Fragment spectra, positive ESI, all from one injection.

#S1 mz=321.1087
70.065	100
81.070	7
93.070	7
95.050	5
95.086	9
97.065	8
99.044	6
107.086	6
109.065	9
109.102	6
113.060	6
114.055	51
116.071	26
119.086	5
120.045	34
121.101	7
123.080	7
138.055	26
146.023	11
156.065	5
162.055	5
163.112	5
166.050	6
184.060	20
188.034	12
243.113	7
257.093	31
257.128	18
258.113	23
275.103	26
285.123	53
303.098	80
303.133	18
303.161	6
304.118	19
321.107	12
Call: Ion C15H17N2O6+, likely [M+H]+ of C15H16N2O6; structure open. Likely class: Carboxylic acids and derivatives. Elutes at 242 s.
Possible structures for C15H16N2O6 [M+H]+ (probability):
O=C(CC(=O)N1CCCC1C(=O)O)Nc1ccccc1C(=O)O (in silico), p=0.21
none of these, p=0.79
Annotated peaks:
70.065 = C4H8N+
81.070 = C6H9+
93.070 = C7H9+
95.050 = C6H7O+
95.086 = C7H11+
97.065 = C6H9O+
99.044 = C5H7O2+
107.086 = C8H11+
109.065 = C7H9O+
109.102 = C8H13+
113.060 = C6H9O2+
114.055 = C5H8NO2+
116.071 = C5H10NO2+
119.086 = C9H11+
120.045 = C7H6NO+
121.101 = C9H13+
123.080 = C8H11O+
138.055 = C7H8NO2+
156.065 = C7H10NO3+
162.055 = C9H8NO2+
163.112 = C11H15O+
166.050 = C8H8NO3+
184.060 = C8H10NO4+
188.034 = C10H6NO3+
243.113 = C14H15N2O2+
257.093 = C14H13N2O3+
275.103 = C14H15N2O4+
303.098 = C15H15N2O5+
321.107 = C15H17N2O6+ (precursor)

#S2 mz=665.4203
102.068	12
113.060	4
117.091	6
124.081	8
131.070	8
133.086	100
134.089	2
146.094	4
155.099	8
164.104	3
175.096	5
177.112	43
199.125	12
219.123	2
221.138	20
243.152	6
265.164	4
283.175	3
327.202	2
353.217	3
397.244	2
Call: No confident match or formula. Elutes at 258 s.

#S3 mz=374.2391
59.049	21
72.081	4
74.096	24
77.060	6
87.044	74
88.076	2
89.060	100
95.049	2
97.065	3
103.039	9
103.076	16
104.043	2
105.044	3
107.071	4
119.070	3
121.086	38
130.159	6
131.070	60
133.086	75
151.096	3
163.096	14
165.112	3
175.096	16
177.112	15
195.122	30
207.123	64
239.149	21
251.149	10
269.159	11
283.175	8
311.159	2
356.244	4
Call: The ion is C15H36NO9+. Likely class: Organooxygen compounds. Elutes at 186 s.
Annotated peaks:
59.049 = C3H7O+
77.060 = C3H9O2+
87.044 = C4H7O2+
89.060 = C4H9O2+
103.039 = C4H7O3+
103.076 = C5H11O2+
107.071 = C4H11O3+
121.086 = C5H13O3+
131.070 = C6H11O3+
133.086 = C6H13O3+
163.096 = C7H15O4+
175.096 = C8H15O4+
177.112 = C8H17O4+
195.122 = C8H19O5+
239.149 = C10H23O6+
269.159 = C11H25O7+
283.175 = C12H27O7+

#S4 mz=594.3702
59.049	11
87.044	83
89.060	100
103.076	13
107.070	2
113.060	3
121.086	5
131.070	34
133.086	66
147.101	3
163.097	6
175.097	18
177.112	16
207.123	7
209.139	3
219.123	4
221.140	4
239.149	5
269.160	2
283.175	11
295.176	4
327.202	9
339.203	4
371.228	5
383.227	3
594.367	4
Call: Ion C25H56NO14+, likely [M+NH4]+ of C25H52O14; structure open. Elutes at 217 s.
Annotated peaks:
59.049 = C3H7O+
87.044 = C4H7O2+
89.060 = C4H9O2+
103.076 = C5H11O2+
121.086 = C5H13O3+
131.070 = C6H11O3+
133.086 = C6H13O3+
163.097 = C7H15O4+
175.097 = C8H15O4+
177.112 = C8H17O4+
207.123 = C9H19O5+
219.123 = C10H19O5+
239.149 = C10H23O6+
283.175 = C12H27O7+
327.202 = C14H31O8+
371.228 = C16H35O9+
594.367 = C25H56NO14+ (precursor)

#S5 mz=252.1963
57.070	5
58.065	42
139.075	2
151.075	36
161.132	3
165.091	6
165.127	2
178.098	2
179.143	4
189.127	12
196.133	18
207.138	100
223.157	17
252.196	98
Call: The ion is C15H26NO2+. Elutes at 225 s.
Annotated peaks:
57.070 = C4H9+
58.065 = C3H8N+
151.075 = C9H11O2+
165.091 = C10H13O2+
189.127 = C13H17O+
196.133 = C11H18NO2+
207.138 = C13H19O2+
223.157 = C13H21NO2+•
252.196 = C15H26NO2+ (precursor)

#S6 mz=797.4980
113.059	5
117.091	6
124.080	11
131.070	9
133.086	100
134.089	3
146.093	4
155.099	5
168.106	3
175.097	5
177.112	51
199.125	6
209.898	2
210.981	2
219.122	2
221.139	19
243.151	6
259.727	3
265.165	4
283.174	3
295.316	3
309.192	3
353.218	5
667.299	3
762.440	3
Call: No annotation. Elutes at 267 s.

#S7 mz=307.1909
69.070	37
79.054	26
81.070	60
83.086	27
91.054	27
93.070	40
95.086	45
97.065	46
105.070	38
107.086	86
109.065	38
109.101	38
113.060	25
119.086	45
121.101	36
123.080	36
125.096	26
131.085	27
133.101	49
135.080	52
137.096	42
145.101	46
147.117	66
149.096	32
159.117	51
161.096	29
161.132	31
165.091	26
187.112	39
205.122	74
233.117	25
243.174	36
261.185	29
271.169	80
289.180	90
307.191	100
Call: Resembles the [M+H-2H2O]+ spectrum of FA 18:2;O3 (m/z 293.2111); the precursor differs by +O -H2. Ion formula C18H27O4+. The scaffold is a hypothesis. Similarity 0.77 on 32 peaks. Elutes at 252 s.
Annotated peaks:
69.070 = C5H9+
79.054 = C6H7+
81.070 = C6H9+
83.086 = C6H11+
91.054 = C7H7+
93.070 = C7H9+
95.086 = C7H11+
97.065 = C6H9O+
105.070 = C8H9+
107.086 = C8H11+
109.065 = C7H9O+
109.101 = C8H13+
119.086 = C9H11+
121.101 = C9H13+
123.080 = C8H11O+
125.096 = C8H13O+
131.085 = C10H11+
133.101 = C10H13+
135.080 = C9H11O+
137.096 = C9H13O+
145.101 = C11H13+
147.117 = C11H15+
149.096 = C10H13O+
159.117 = C12H15+
161.096 = C11H13O+
161.132 = C12H17+
165.091 = C10H13O2+
187.112 = C13H15O+
243.174 = C17H23O+
261.185 = C17H25O2+
271.169 = C18H23O2+
289.180 = C18H25O3+
307.191 = C18H27O4+ (precursor)

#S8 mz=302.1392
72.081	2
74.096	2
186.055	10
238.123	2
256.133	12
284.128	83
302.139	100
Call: Ion C17H20NO4+, likely [M+H]+ of C17H19NO4; structure open. Elutes at 180 s.
Annotated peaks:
186.055 = C11H8NO2+
256.133 = C16H18NO2+
284.128 = C17H18NO3+
302.139 = C17H20NO4+ (precursor)

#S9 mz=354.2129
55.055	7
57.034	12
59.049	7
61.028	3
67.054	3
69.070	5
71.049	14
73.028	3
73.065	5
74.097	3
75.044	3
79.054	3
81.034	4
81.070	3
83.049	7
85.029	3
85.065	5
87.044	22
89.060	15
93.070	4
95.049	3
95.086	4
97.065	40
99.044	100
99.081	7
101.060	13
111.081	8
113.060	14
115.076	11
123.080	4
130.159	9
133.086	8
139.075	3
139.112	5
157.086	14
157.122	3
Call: Ion C15H32NO8+, likely [M+NH4]+ of C15H28O8; structure open. Elutes at 253 s.
Annotated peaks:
55.055 = C4H7+
57.034 = C3H5O+
59.049 = C3H7O+
69.070 = C5H9+
71.049 = C4H7O+
73.065 = C4H9O+
83.049 = C5H7O+
85.065 = C5H9O+
87.044 = C4H7O2+
89.060 = C4H9O2+
93.070 = C7H9+
97.065 = C6H9O+
99.044 = C5H7O2+
99.081 = C6H11O+
101.060 = C5H9O2+
111.081 = C7H11O+
113.060 = C6H9O2+
115.076 = C6H11O2+
123.080 = C8H11O+
133.086 = C6H13O3+
139.112 = C9H15O+
157.086 = C8H13O3+

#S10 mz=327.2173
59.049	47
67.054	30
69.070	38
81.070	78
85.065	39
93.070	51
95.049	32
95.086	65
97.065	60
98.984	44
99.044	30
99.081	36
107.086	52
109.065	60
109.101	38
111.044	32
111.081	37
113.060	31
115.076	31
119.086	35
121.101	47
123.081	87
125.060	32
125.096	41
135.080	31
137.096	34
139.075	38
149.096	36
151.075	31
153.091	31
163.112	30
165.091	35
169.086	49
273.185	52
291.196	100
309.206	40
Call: Ion C18H31O5+, likely [M+H]+ of C18H30O5; structure open. Elutes at 263 s.
Annotated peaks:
59.049 = C3H7O+
67.054 = C5H7+
69.070 = C5H9+
81.070 = C6H9+
85.065 = C5H9O+
93.070 = C7H9+
95.049 = C6H7O+
95.086 = C7H11+
97.065 = C6H9O+
99.044 = C5H7O2+
99.081 = C6H11O+
107.086 = C8H11+
109.065 = C7H9O+
109.101 = C8H13+
111.044 = C6H7O2+
111.081 = C7H11O+
113.060 = C6H9O2+
115.076 = C6H11O2+
119.086 = C9H11+
121.101 = C9H13+
123.081 = C8H11O+
125.060 = C7H9O2+
125.096 = C8H13O+
135.080 = C9H11O+
137.096 = C9H13O+
139.075 = C8H11O2+
149.096 = C10H13O+
151.075 = C9H11O2+
153.091 = C9H13O2+
163.112 = C11H15O+
165.091 = C10H13O2+
169.086 = C9H13O3+
273.185 = C18H25O2+
291.196 = C18H27O3+
309.206 = C18H29O4+

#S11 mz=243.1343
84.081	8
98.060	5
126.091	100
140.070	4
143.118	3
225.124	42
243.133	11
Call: Ion C11H19N2O4+, likely [M+H]+ of C11H18N2O4; structure open. Elutes at 165 s.
Possible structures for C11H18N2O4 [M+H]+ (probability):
4-oxo-4-[3-(2-oxopyrrolidin-1-yl)propylamino]butanoic acid, O=C(O)CCC(=O)NCCCN1CCCC1=O (in silico), p=0.21
none of these, p=0.79
Annotated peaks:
84.081 = C5H10N+
98.060 = C5H8NO+
126.091 = C7H12NO+
140.070 = C7H10NO2+
225.124 = C11H17N2O3+
243.133 = C11H19N2O4+ (precursor)

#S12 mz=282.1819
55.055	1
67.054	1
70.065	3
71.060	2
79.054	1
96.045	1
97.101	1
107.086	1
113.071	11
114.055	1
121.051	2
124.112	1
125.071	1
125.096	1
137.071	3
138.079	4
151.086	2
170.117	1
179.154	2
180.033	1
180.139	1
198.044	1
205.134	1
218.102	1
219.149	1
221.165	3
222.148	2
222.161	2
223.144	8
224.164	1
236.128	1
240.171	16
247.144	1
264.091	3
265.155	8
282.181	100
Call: Formula only (level 4): C14H23N3O3, [M+H]+. Elutes at 187 s.
Annotated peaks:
55.055 = C4H7+
67.054 = C5H7+
70.065 = C4H8N+
71.060 = C3H7N2+
79.054 = C6H7+
96.045 = C5H6NO+
97.101 = C7H13+
107.086 = C8H11+
113.071 = C5H9N2O+
114.055 = C5H8NO2+
124.112 = C8H14N+
125.071 = C6H9N2O+
125.096 = C8H13O+
137.071 = C7H9N2O+
138.079 = C7H10N2O+•
151.086 = C8H11N2O+
170.117 = C9H16NO2+
179.154 = C11H19N2+
180.139 = C11H18NO+
205.134 = C12H17N2O+
219.149 = C13H19N2O+
221.165 = C13H21N2O+
222.148 = C13H20NO2+
222.161 = C12H20N3O+
223.144 = C12H19N2O2+
224.164 = C13H22NO2+
236.128 = C13H18NO3+
240.171 = C12H22N3O2+
247.144 = C14H19N2O2+
265.155 = C14H21N2O3+
282.181 = C14H24N3O3+ (precursor)

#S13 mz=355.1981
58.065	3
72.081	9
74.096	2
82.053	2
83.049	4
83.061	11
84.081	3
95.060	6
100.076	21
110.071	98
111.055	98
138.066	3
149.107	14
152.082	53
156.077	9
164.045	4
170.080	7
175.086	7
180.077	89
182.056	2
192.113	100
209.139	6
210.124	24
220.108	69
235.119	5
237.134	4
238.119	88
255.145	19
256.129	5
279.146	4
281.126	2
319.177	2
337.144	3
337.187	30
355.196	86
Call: Ion C16H27N4O5+, likely [M+H]+ of C16H26N4O5; structure open. Likely class: Carboxylic acids and derivatives. Elutes at 168 s.
Possible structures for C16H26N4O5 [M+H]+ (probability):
CCC(O)CC(=O)NC(Cc1cnc[nH]1)C(=O)NC(C(=O)O)C(C)C (in silico), p=0.16
none of these, p=0.84
Annotated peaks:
72.081 = C4H10N+
83.061 = C4H7N2+
95.060 = C5H7N2+
100.076 = C5H10NO+
110.071 = C5H8N3+
111.055 = C5H7N2O+
149.107 = C9H13N2+
152.082 = C7H10N3O+
156.077 = C6H10N3O2+
175.086 = C10H11N2O+
180.077 = C8H10N3O2+
192.113 = C10H14N3O+
209.139 = C10H17N4O+
210.124 = C10H16N3O2+
220.108 = C11H14N3O2+
235.119 = C11H15N4O2+
238.119 = C11H16N3O3+
255.145 = C11H19N4O3+
256.129 = C11H18N3O4+
337.187 = C16H25N4O4+
355.196 = C16H27N4O5+ (precursor)

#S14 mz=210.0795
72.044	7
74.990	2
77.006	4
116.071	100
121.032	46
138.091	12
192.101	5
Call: Ion C7H16NO4S+, likely [M+H]+ of C7H15NO4S; structure open. Elutes at 156 s.
Annotated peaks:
72.044 = C3H6NO+
77.006 = C2H5OS+
116.071 = C5H10NO2+
121.032 = C4H9O2S+

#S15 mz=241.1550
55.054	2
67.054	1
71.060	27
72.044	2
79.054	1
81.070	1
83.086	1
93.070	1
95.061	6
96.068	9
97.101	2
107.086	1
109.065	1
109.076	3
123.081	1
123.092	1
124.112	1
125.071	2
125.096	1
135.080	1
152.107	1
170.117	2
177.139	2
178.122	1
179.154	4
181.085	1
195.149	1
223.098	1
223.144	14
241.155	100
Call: The ion is C12H21N2O3+. Elutes at 201 s.
Annotated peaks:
55.054 = C4H7+
71.060 = C3H7N2+
72.044 = C3H6NO+
83.086 = C6H11+
95.061 = C5H7N2+
97.101 = C7H13+
107.086 = C8H11+
109.076 = C6H9N2+
124.112 = C8H14N+
125.071 = C6H9N2O+
170.117 = C9H16NO2+
177.139 = C11H17N2+
179.154 = C11H19N2+
223.144 = C12H19N2O2+
241.155 = C12H21N2O3+ (precursor)

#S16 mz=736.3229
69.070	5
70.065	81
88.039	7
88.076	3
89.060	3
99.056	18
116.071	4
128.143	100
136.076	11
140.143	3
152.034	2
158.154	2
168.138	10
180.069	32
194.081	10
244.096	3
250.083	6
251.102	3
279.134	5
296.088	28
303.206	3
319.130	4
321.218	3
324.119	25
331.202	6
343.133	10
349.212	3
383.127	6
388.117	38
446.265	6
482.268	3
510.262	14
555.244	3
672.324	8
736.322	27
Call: Ion C34H50N5O11S+, likely [M+H]+ of C34H49N5O11S; structure open. Elutes at 266 s.
Possible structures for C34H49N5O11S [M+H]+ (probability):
CCCCCCCC(N)C(O)C(=O)NC(Cc1ccc(O)cc1)C(=O)N(C)C(CC[S+](C)[O-])C(=O)NC(Cc1ccc(O)c([N+](=O)[O-])c1)C(=O)O (in silico), p=0.14
none of these, p=0.86
Annotated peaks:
69.070 = C5H9+
70.065 = C4H8N+
88.039 = C3H6NO2+
99.056 = C4H7N2O+
116.071 = C5H10NO2+
128.143 = C8H18N+
136.076 = C8H10NO+
168.138 = C10H18NO+
180.069 = C6H14NO3S+
194.081 = C10H12NO3+
250.083 = C11H12N3O4+
279.134 = C14H19N2O4+
296.088 = C12H14N3O6+
324.119 = C14H18N3O6+
331.202 = C19H27N2O3+
736.322 = C34H50N5O11S+ (precursor)

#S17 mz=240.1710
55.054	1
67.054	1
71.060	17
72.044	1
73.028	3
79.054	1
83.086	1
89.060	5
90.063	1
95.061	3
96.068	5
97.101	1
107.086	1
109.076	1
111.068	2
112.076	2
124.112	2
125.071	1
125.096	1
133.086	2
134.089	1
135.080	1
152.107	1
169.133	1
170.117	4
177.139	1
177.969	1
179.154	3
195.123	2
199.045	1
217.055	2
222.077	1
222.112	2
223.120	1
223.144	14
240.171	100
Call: The ion is C12H22N3O2+. Elutes at 178 s.
Annotated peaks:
55.054 = C4H7+
67.054 = C5H7+
71.060 = C3H7N2+
72.044 = C3H6NO+
73.028 = C3H5O2+
79.054 = C6H7+
83.086 = C6H11+
95.061 = C5H7N2+
97.101 = C7H13+
107.086 = C8H11+
109.076 = C6H9N2+
112.076 = C6H10NO+
124.112 = C8H14N+
125.071 = C6H9N2O+
125.096 = C8H13O+
135.080 = C9H11O+
152.107 = C9H14NO+
169.133 = C9H17N2O+
170.117 = C9H16NO2+
177.139 = C11H17N2+
179.154 = C11H19N2+
223.144 = C12H19N2O2+
240.171 = C12H22N3O2+ (precursor)

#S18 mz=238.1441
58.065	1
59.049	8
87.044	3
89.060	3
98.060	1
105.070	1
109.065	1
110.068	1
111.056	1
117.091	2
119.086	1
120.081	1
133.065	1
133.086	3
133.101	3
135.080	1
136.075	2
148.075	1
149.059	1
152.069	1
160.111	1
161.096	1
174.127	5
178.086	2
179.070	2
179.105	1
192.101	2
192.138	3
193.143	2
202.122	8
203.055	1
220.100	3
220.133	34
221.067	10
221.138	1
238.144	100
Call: Ion C13H20NO3+, likely [M+H]+ of C13H19NO3; structure open. Elutes at 197 s.
Annotated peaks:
59.049 = C3H7O+
87.044 = C4H7O2+
109.065 = C7H9O+
117.091 = C6H13O2+
133.101 = C10H13+
136.075 = C8H10NO+
174.127 = C12H16N+
178.086 = C10H12NO2+
179.070 = C10H11O3+
192.101 = C11H14NO2+
192.138 = C12H18NO+
202.122 = C13H16NO+
220.133 = C13H18NO2+
238.144 = C13H20NO3+ (precursor)

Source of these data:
Source given for the study: Cyanobacteria
MS platform: Q Exactive
Study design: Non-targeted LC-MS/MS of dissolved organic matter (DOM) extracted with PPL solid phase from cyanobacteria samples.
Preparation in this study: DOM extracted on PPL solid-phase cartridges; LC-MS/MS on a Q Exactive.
Extract: PPL solid phase extraction
Material: dissolved organic matter PPL extract
Study: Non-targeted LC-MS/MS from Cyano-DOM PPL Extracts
